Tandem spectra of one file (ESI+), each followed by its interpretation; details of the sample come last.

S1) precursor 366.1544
peak 55.0183 2 | peak 55.0547 14 [C4H7+] | peak 67.0545 6 [C5H7+] | peak 69.0337 2 | peak 69.0701 3 [C5H9+] | peak 70.0653 2 | peak 79.0543 6 [C6H7+] | peak 81.0700 5 [C6H9+] | peak 83.0491 3 | peak 83.0856 12 [C6H11+] | peak 91.0542 3 [C7H7+] | peak 93.0699 3 [C7H9+] | peak 97.1011 30 [C7H13+] | peak 107.0854 9 [C8H11+] | peak 119.0490 7 [C8H7O+] | peak 120.0573 5 | peak 124.0392 23 [C6H6NO2+] | peak 125.0960 21 [C8H13O+] | peak 135.0802 3 | peak 153.0912 2 | peak 189.1120 4 [C9H17O4+ (C9H7NO3 lost)] | peak 265.0854 9 [C17H13O3+ (CH11NO4 lost)] | peak 266.0889 3 | peak 304.1538 5 [C17H22NO4+ (CH2O3 lost)] | peak 330.1331 4 [C18H20NO5+ (2 H2O lost)] | peak 348.1440 75 [C18H22NO6+ (H2O lost)] | peak 349.1485 5 | peak 366.1545 100 [precursor]
What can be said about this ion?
Ion formula probably C18H24NO7+. (p = 0.54). It comes off at 2.6 min.
Ranked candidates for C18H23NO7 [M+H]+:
  O=C(O)CCCCCCCC(=O)Oc1cccc(C(=O)NCC(=O)O)c1 (in silico), p=0.13
  other, p=0.87

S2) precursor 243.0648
peak 121.0282 4 [C7H5O2+ (C7H6O2 lost)] | peak 123.0803 3 | peak 149.0232 99 [C8H5O3+ (C6H6O lost)] | peak 150.0265 3 | peak 169.0645 2 [C12H9O+ (C2H2O3 lost)] | peak 197.0594 4 [C13H9O2+ (CH2O2 lost)] | peak 215.0700 100 [C13H11O3+ (CO lost)] | peak 216.0736 6 | peak 243.0648 46 [precursor]
Which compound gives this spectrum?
Level 3: related to the [M]+ ion of Pelargonidin, Oc1ccc(-c2[o+]c3cc(O)cc(O)c3cc2O)cc1, with -CO (-27.9949 Da). Ion formula C14H11O4+. The link is tentative. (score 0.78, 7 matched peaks). It comes off at 2.5 min.

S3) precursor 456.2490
peak 70.0654 10 [C4H8N+] | peak 72.0809 31 [C4H10N+] | peak 84.0449 2 | peak 84.0807 13 [C5H10N+] | peak 86.0962 8 [C5H12N+] | peak 119.0492 2 | peak 120.0808 3 | peak 129.1027 2 | peak 147.0439 100 [C9H7O2+] | peak 148.0476 5 | peak 155.1180 16 [C8H15N2O+] | peak 172.1442 18 [C8H18N3O+] | peak 201.0536 3 | peak 203.1174 2 | peak 204.1017 65 [C12H14NO2+] | peak 218.1171 5 [C13H16NO2+] | peak 221.1292 9 [C12H17N2O2+] | peak 274.1920 7 [C16H24N3O+ (C9H10O4 lost)] | peak 275.1747 16 [C16H23N2O2+ (C9H11NO3 lost)] | peak 292.2012 41 [C16H26N3O2+ (C9H8O3 lost)] | peak 293.2044 2 | peak 301.1555 5 [C17H21N2O3+ (C8H13NO2 lost)] | peak 318.1802 17 [C17H24N3O3+ (C8H10O2 lost)] | peak 323.0422 5 | peak 323.0921 2 | peak 438.2382 41 [C25H32N3O4+ (H2O lost)] | peak 438.2942 2 | peak 439.2403 3
Annotation?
Composition C25H34N3O5+; not identified further. (p = 0.92). It comes off at 2.5 min.

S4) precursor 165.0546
peak 91.0542 7 [C7H7+ (C2H2O3 lost)] | peak 119.0491 26 [C8H7O+ (CH2O2 lost)] | peak 119.0854 4 | peak 120.0807 12 | peak 123.0439 2 [C7H7O2+ (C2H2O lost)] | peak 124.0393 6 | peak 147.0439 100 [C9H7O2+ (H2O lost)] | peak 147.0802 5 | peak 148.0474 4 | peak 165.0546 4 [precursor]
Annotation?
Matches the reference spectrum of p-coumaric acid. Formula C9H8O3, ion [M+H]+, structure c1(C=CC(=O)O)ccc(O)cc1. Alternative with the same formula: 3-hydroxycinnamic acid (O=C(O)C=Cc1cccc(O)c1). Class: Phenylpropanoids and polyketides / Cinnamic acids and derivatives. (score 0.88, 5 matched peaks). It comes off at 2.6 min.

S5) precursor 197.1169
peak 81.0701 2 [C6H9+ (C5H8O3 lost)] | peak 91.0541 6 [C7H7+ (C4H10O3 lost)] | peak 93.0698 12 [C7H9+ (C4H8O3 lost)] | peak 95.0491 4 [C6H7O+ (C5H10O2 lost)] | peak 105.0698 8 [C8H9+ (C3H8O3 lost)] | peak 107.0854 42 [C8H11+ (C3H6O3 lost)] | peak 109.1011 2 [C8H13+ (C3H4O3 lost)] | peak 119.0855 4 [C9H11+ (C2H6O3 lost)] | peak 121.0646 5 [C8H9O+ (C3H8O2 lost)] | peak 133.1010 36 [C10H13+ (CH2O2 + H2O lost)] | peak 135.1167 57 [C10H15+ (CH2O3 lost)] | peak 137.0596 6 [C8H9O2+ (C3H8O lost)] | peak 137.0960 5 [C9H13O+ (C2H4O2 lost)] | peak 151.0388 4 | peak 151.1116 7 [C10H15O+ (CH2O2 lost)] | peak 161.0962 29 [C11H13O+ (2 H2O lost)] | peak 179.0339 7 | peak 179.1065 100 [C11H15O2+ (H2O lost)] | peak 180.1100 6 | peak 197.1169 85 [precursor]
Best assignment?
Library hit: Loliolide; C11H16O3; [M+H]+; CC1(C)CC(O)CC2(C)OC(=O)C=C12. Belongs to Benzofurans. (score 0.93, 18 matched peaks). It comes off at 2.5 min.

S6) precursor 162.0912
peak 69.0337 7 [C4H5O+ (C6H7N lost)] | peak 79.0544 6 [C6H7+ (C4H5NO lost)] | peak 85.0284 15 | peak 91.0541 11 [C7H7+ (C3H5NO lost)] | peak 93.0697 6 [C7H9+ (C3H3NO lost)] | peak 103.0541 8 [C8H7+ (C2H5NO lost)] | peak 105.0698 22 [C8H9+ (C2H3NO lost)] | peak 107.0490 8 [C7H7O+ (C3H5N lost)] | peak 107.0854 8 [C8H11+ (C2HNO lost)] | peak 116.0493 5 [C8H6N+ (C2H6O lost)] | peak 117.0335 5 [C8H5O+ (C2H7N lost)] | peak 117.0697 10 [C9H9+ (CH3NO lost)] | peak 119.0854 45 [C9H11+ (HNCO lost)] | peak 120.0805 24 [C8H10N+ (C2H2O lost)] | peak 120.0888 6 | peak 121.1010 5 | peak 131.0491 16 [C9H7O+ (CH5N lost)] | peak 133.0653 5 [C9H9O+ (CH3N lost)] | peak 133.1009 18 | peak 134.0599 12 [C8H8NO+ (C2H4 lost)] | peak 134.0961 8 [C9H12N+ (CO lost)] | peak 135.0440 18 | peak 139.9820 8 | peak 144.0444 6 | peak 144.0803 5 [C10H10N+ (H2O lost)] | peak 145.0287 10 | peak 145.1011 5 | peak 162.0909 100 [precursor]
What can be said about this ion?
Composition C10H12NO+; not identified further. (p = 0.92). It comes off at 2.5 min.

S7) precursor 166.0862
peak 55.0547 8 [C4H7+ (C5H5NO2 lost)] | peak 67.0545 5 [C5H7+ (C4H5NO2 lost)] | peak 79.0545 4 [C6H7+ (C3H5NO2 lost)] | peak 83.0492 12 [C5H7O+ (C4H5NO lost)] | peak 83.0856 5 [C6H11+ (C3HNO2 lost)] | peak 84.9597 13 | peak 91.0542 6 [C7H7+ (C2H5NO2 lost)] | peak 93.0697 7 [C7H9+ (C2H3NO2 lost)] | peak 95.0490 9 [C6H7O+ (C3H5NO lost)] | peak 95.0853 3 | peak 103.0539 4 [C8H7+ (CH5NO2 lost)] | peak 105.0699 6 [C8H9+ (CH3NO2 lost)] | peak 107.0855 10 [C8H11+ (CHNO2 lost)] | peak 109.1011 4 | peak 119.0492 4 | peak 119.0854 7 | peak 120.0807 100 [C8H10N+ (CH2O2 lost)] | peak 121.0839 4 | peak 121.1012 6 | peak 122.0599 4 [C7H8NO+ (C2H4O lost)] | peak 123.0439 9 [C7H7O2+ (C2H5N lost)] | peak 123.0801 4 | peak 124.0393 9 [C6H6NO2+ (C3H6 lost)] | peak 142.9669 6 | peak 147.0439 9 | peak 147.0800 3 | peak 149.0960 8 | peak 166.0846 8 [precursor]
Best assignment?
Likely formula C9H11NO2 ([M+H]+, ion C9H12NO2+). (p = 1.00). It comes off at 2.6 min.
Ranked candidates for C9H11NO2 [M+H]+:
  Phenylalanine, NC(Cc1ccccc1)C(=O)O, p=0.48
  other, p=0.52

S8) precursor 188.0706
peak 70.0653 4 | peak 72.0810 3 | peak 86.0963 3 | peak 88.0215 4 | peak 91.0541 3 | peak 103.0542 16 [C8H7+ (C3H3NO2 lost)] | peak 105.0698 3 | peak 118.0650 49 [C8H8N+ (C3H2O2 lost)] | peak 119.0851 3 | peak 120.0807 100 | peak 121.0840 4 | peak 131.0851 3 | peak 144.0806 9 [C10H10N+ (CO2 lost)] | peak 145.0649 3 | peak 146.0599 62 [C9H8NO+ (C2H2O lost)] | peak 147.0631 3 | peak 159.0799 3 | peak 160.0756 17 [C10H10NO+ (CO lost)] | peak 161.0958 3 | peak 170.0600 10 [C11H8NO+ (H2O lost)] | peak 171.1165 3 | peak 188.0703 38 [precursor]
Identity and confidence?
Composition C11H10NO2+; not identified further. (p = 0.99). It comes off at 2.6 min.

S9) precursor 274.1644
peak 70.0654 3 | peak 74.0239 3 | peak 84.0809 2 | peak 86.0600 6 [C4H8NO+ (C9H16O4 lost)] | peak 86.0966 3 | peak 87.0441 18 [C4H7O2+ (C9H17NO3 lost)] | peak 99.0802 4 | peak 112.0756 13 [C6H10NO+ (C7H14O4 lost)] | peak 114.0549 100 [C5H8NO2+ (C8H16O3 lost)] | peak 130.0862 2 | peak 142.0498 69 [C6H8NO3+ (C7H16O2 lost)] | peak 160.0603 86 [C6H10NO4+ (C7H14O lost)] | peak 161.0633 3 | peak 210.1488 5 [C12H20NO2+ (CH2O2 + H2O lost)] | peak 228.1593 6 [C12H22NO3+ (CH2O2 lost)] | peak 255.1701 5 | peak 274.1631 15 [precursor]
Which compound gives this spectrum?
Likely formula C13H23NO5 ([M+H]+, ion C13H24NO5+). Class: Carboxylic acids and derivatives. (p = 0.99). It comes off at 2.5 min.
Ranked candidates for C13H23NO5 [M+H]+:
  CCCCCC(=O)CC(NCCCC(=O)O)C(=O)O (in silico), p=0.21
  other, p=0.79

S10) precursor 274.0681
peak 70.0653 4 [C4H8N+] | peak 72.0809 3 | peak 84.0447 2 | peak 84.0808 100 [C5H10N+ (C7H3NaO5 lost)] | peak 86.0962 3 | peak 87.0436 2 | peak 91.0547 2 | peak 107.0489 3 | peak 114.1275 3 | peak 119.0730 4 | peak 127.0972 3 | peak 142.0628 3 | peak 147.0436 7 [C9H7O2+ (C3H6NNaO3 lost)] | peak 170.0598 7 [C11H8NO+ (CH5NaO4 lost)] | peak 188.0690 3 | peak 202.0870 3 | peak 203.1182 3 | peak 210.1485 7 | peak 215.0699 11 | peak 228.1014 4 | peak 230.0787 19 [C11H13NNaO3+ (CO2 lost)] | peak 256.1908 23 | peak 257.0810 3 | peak 274.0691 14 [precursor]
Annotation?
Composition C12H13NNaO5+; not identified further. This ion alone may not settle the call. (p = 0.93). It comes off at 2.6 min.

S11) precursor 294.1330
peak 67.0545 2 | peak 71.0857 62 [C5H11+] | peak 72.0891 1 | peak 81.0699 2 | peak 99.0803 37 [C6H11O+ (C9H9NO4 lost)] | peak 107.0853 1 | peak 124.0392 29 [C6H6NO2+ (C9H14O3 lost)] | peak 127.1116 4 [C8H15O+ (C7H5NO4 lost)] | peak 171.1014 2 | peak 189.1120 1 | peak 250.1433 3 [C14H20NO3+ (CO2 lost)] | peak 276.1225 14 [C15H18NO4+ (H2O lost)] | peak 294.1330 100 [precursor]
Which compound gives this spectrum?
Composition C15H20NO5+; not identified further. (p = 0.99). It comes off at 2.6 min.

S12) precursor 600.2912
peak 70.0654 2 | peak 72.0810 11 [C4H10N+] | peak 119.0493 4 [C8H7O+] | peak 147.0439 100 [C9H7O2+] | peak 148.0474 4 | peak 177.0549 3 | peak 203.1176 7 [C12H15N2O+] | peak 204.1019 44 [C12H14NO2+] | peak 218.1179 5 | peak 274.1907 7 [C16H24N3O+] | peak 275.1737 4 | peak 292.2013 7 [C16H26N3O2+] | peak 366.1552 2 [C18H24NO7+] | peak 437.2299 2 | peak 438.2382 4 [C25H32N3O4+ (C6H10O5 lost)] | peak 454.2537 8 [C22H36N3O7+ (C9H6O2 lost)] | peak 600.2908 15 [precursor]
Which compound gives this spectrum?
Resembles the [M+H]+ spectrum of Dicoumaroyl Spermidine (O=C(C=Cc1ccc(O)cc1)NCCCCNCCCNC(=O)C=Cc1ccc(O)cc1, m/z 438.2387); the precursor differs by +C6H10O5. So [M+H]+ of C31H41N3O9. The scaffold is a hypothesis. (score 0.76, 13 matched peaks). It comes off at 2.6 min.

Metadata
Source given for the study: C57BL/6N
MS platform: Q Exactive
Method: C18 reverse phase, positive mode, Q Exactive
Time: post stress
Extract: methanol-water (1:1)
Latitude and longitude as deposited: 42.06 N, 87.67 W
Material: control food
Dataset: ONR Primary - Stool
MassIVE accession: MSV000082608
